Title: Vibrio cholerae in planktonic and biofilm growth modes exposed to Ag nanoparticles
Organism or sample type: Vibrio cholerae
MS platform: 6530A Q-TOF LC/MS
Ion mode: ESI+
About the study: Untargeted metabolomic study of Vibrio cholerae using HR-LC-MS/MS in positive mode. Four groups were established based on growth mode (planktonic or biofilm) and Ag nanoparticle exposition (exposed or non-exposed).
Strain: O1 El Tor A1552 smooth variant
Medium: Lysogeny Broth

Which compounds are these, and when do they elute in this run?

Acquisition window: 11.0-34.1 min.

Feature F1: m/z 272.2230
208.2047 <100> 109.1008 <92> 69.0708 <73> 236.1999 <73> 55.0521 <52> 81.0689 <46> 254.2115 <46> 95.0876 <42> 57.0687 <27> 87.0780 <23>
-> Ion C15H30NO3+, likely [M+H]+ of C15H29NO3; structure open. Confidence 0.92. It comes off at 24.5 min.

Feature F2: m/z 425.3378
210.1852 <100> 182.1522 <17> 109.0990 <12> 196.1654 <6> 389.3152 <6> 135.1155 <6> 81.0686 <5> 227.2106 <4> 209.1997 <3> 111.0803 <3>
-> Composition C24H45N2O4+; not identified further. Confidence 0.91. It comes off at 24.0 min.

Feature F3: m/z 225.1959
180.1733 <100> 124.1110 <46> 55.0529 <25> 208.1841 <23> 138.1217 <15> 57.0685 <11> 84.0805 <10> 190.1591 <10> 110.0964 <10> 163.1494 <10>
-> Composition C13H25N2O+; not identified further. Confidence 0.99. It comes off at 22.3 min.

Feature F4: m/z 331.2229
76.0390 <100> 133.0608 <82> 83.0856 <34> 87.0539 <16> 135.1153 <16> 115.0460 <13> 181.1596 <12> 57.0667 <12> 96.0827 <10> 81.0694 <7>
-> Ion C16H31N2O5+, likely [M+H]+ of C16H30N2O5; structure open. Likely class: Carboxylic acids and derivatives. Confidence 0.95. It comes off at 23.0 min.
Chance of each structure for C16H30N2O5 [M+H]+: CCCCCCCCCC(O)CC(=O)NCC(=O)NCC(=O)O (in silico) (20%) | something else (80%)

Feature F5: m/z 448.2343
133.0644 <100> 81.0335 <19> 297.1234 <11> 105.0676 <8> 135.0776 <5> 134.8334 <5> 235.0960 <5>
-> Ion C24H34NO7+, likely [M+NH4]+ of C24H30O7; structure open. Confidence 0.95. It comes off at 25.0 min.

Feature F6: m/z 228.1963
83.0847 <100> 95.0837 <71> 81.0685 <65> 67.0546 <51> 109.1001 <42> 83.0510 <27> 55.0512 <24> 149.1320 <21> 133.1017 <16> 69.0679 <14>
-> Composition C13H26NO2+; not identified further. Confidence 1.00. It comes off at 21.9 min.

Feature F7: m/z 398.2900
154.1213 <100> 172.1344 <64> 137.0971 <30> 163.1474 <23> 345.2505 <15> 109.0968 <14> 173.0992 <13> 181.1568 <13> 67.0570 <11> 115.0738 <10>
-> Ion C22H40NO5+, likely [M+H]+ of C22H39NO5; structure open. Likely class: Fatty Acyls. Confidence 0.93. It comes off at 23.9 min.
Chance of each structure for C22H39NO5 [M+H]+: O=C(O)CCCCCCCCCCCC(=O)NCC1(CC(=O)O)CCCCC1 (in silico) (10%) | something else (90%)

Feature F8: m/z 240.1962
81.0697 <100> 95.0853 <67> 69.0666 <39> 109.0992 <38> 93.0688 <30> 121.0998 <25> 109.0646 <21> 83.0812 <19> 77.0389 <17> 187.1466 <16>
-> Composition C14H26NO2+; not identified further. Confidence 1.00. It comes off at 24.6 min.

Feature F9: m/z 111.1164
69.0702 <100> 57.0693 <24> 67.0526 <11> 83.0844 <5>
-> Composition C8H15+; not identified further. Confidence 0.97. It comes off at 25.3 min.

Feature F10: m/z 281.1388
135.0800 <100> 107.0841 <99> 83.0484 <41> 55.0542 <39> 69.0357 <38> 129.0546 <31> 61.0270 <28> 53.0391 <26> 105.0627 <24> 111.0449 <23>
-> Composition C15H21O5+; not identified further. Confidence 1.00. It comes off at 25.5 min.
Chance of each structure for C15H22O6 [M+H-H2O]+: Cc1ccc(C2OC(CO)C(O)C(C(O)CO)O2)cc1C (18%) | Cc1ccc(C2OCC(O)C(C(O)C(O)CO)O2)cc1C (8%) | something else (74%)

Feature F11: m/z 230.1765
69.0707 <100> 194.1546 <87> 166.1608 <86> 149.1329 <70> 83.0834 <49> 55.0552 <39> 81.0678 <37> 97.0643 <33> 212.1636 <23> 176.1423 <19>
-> Ion C12H24NO3+, likely [M+H]+ of C12H23NO3; structure open. Likely class: Fatty Acyls. Confidence 0.97. It comes off at 17.6 min.
Chance of each structure for C12H23NO3 [M+H]+: 12-amino-12-oxododecanoic acid, NC(=O)CCCCCCCCCCC(=O)O (in silico) (20%) | something else (80%)

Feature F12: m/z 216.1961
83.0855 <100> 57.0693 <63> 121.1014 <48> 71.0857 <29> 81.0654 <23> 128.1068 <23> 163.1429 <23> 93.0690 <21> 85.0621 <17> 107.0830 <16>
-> Composition C12H26NO2+; not identified further. Confidence 1.00. It comes off at 18.5 min.

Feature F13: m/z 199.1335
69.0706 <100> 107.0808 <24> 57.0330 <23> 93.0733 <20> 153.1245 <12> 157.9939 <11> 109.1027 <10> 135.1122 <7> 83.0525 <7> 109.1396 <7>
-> Composition C11H19O3+; not identified further. Confidence 0.97. It comes off at 18.9 min.

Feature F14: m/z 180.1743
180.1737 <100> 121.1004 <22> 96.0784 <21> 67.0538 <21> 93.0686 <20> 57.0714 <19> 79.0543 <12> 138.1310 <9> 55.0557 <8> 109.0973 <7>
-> Composition C12H22N+; not identified further. Confidence 1.00. It comes off at 20.1 min.

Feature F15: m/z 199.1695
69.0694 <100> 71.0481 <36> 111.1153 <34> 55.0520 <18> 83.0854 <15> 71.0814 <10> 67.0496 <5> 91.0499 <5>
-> Composition C12H23O2+; not identified further. Confidence 1.00. It comes off at 25.3 min.
